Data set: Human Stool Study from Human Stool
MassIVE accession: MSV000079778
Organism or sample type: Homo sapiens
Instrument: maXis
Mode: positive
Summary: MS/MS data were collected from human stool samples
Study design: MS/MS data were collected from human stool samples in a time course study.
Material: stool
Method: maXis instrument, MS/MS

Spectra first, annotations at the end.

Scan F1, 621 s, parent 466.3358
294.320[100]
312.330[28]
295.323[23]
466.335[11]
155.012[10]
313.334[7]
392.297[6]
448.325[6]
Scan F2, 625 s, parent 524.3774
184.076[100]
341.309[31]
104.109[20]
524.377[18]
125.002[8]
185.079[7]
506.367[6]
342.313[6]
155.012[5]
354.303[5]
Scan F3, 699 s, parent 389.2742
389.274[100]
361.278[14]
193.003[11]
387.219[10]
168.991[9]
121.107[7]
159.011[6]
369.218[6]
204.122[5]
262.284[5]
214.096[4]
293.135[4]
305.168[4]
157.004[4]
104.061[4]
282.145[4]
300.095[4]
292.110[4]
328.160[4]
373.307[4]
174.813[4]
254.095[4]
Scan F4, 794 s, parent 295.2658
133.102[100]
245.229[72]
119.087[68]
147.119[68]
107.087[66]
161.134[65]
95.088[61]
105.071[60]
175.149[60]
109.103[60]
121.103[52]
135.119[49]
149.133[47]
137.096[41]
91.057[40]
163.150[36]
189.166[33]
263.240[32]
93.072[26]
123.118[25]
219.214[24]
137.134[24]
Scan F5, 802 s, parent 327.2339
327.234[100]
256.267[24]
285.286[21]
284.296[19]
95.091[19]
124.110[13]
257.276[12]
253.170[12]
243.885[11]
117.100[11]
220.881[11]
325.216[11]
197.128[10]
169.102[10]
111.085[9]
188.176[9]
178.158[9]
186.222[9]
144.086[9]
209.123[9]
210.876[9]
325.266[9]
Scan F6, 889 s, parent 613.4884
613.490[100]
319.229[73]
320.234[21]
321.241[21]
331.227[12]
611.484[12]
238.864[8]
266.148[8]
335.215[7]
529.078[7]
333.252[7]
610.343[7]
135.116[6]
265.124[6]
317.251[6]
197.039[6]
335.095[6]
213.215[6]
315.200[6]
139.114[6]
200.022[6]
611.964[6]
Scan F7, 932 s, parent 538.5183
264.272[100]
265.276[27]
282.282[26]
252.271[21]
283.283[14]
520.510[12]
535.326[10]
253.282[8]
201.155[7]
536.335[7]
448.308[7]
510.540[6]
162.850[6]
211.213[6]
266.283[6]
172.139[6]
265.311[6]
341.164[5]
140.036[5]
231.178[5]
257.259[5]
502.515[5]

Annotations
F1 (466.3358): C23H49NO6P+; most likely C23H48NO6P as [M+H]+. No structure assigned. Likely class: Glycerophospholipids.
Ranked candidates for C23H48NO6P [M+H]+: CCCCCCCCC=CCCCCCCCCNCCOP(=O)(O)OCC(O)CO (in silico) (0.09); none of these (0.91)
Peaks: m/z 294.320 C20H40N+ (C3H9O6P lost); m/z 312.330 C20H42NO+ (C3H7O5P lost); m/z 392.297 C20H43NO4P+ (C3H6O2 lost); m/z 448.325 C23H47NO5P+ (H2O lost); m/z 466.335 C23H49NO6P+ (precursor)
F2 (524.3774): Ion formula C26H55NO7P+; adduct and structure open. Likely class: Glycerophospholipids.
Peaks: m/z 104.109 C5H14NO+; m/z 125.002 C2H6O4P+; m/z 341.309 C21H41O3+ (C5H14NO4P lost); m/z 354.303 C21H40NO3+ (C5H15O4P lost); m/z 506.367 C26H53NO6P+ (H2O lost); m/z 524.377 C26H55NO7P+ (precursor)
F3 (389.2742): Unassigned.
F4 (295.2658): Ion formula C19H35O2+; adduct and structure open. Likely class: Fatty Acyls.
Peaks: m/z 93.072 C7H9+; m/z 105.071 C8H9+ (C11H26O2 lost); m/z 107.087 C8H11+ (C11H24O2 lost); m/z 109.103 C8H13+ (C11H22O2 lost); m/z 119.087 C9H11+ (C10H24O2 lost); m/z 121.103 C9H13+ (C10H22O2 lost); m/z 123.118 C9H15+ (C10H20O2 lost); m/z 133.102 C10H13+ (C9H22O2 lost); m/z 135.119 C10H15+ (C9H20O2 lost); m/z 137.096 C9H13O+ (C10H22O lost); m/z 137.134 C10H17+ (C9H18O2 lost); m/z 147.119 C11H15+ (C8H20O2 lost); m/z 149.133 C11H17+ (C8H18O2 lost); m/z 161.134 C12H17+ (C7H18O2 lost); m/z 163.150 C12H19+ (C7H16O2 lost); m/z 245.229 C18H29+ (CH6O2 lost); m/z 263.240 C18H31O+ (CH4O lost)
F5 (327.2339): Unknown.
F6 (613.4884): Not annotated.
F7 (538.5183): [M+H]+ of Cer 18:1;O2/16:0, C34H67NO3 (rule-based lipid annotation). Double-bond positions are not determined.
Peaks: m/z 231.178 C16H23O+; m/z 252.271 C17H34N+; m/z 264.272 C18H34N+; m/z 266.283 C18H36N+; m/z 282.282 C18H36NO+; m/z 520.510 C34H66NO2+ (H2O lost)
